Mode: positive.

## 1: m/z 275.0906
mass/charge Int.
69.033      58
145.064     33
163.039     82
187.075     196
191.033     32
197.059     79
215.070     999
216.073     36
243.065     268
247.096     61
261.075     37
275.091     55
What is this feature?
The ion is C15H15O5+. Estimated probability 1.00. Eluted at 6.5 min.

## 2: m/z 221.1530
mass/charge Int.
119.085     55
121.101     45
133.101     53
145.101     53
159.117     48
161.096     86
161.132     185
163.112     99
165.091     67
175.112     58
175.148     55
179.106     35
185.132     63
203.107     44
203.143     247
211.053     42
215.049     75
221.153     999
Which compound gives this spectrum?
The ion is C14H21O2+. Estimated probability 1.00. Eluted at 6.6 min.

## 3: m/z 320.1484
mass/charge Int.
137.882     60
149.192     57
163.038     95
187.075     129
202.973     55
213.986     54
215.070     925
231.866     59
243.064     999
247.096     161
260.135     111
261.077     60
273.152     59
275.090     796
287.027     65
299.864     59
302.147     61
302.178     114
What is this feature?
The ion is C17H22NO5+. Estimated probability 0.99. Eluted at 6.6 min.

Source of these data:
Source given for the study: environmental samples
Instrument: LTQ Orbitrap Elite
Material: sea spray aerosol on filter
Dataset: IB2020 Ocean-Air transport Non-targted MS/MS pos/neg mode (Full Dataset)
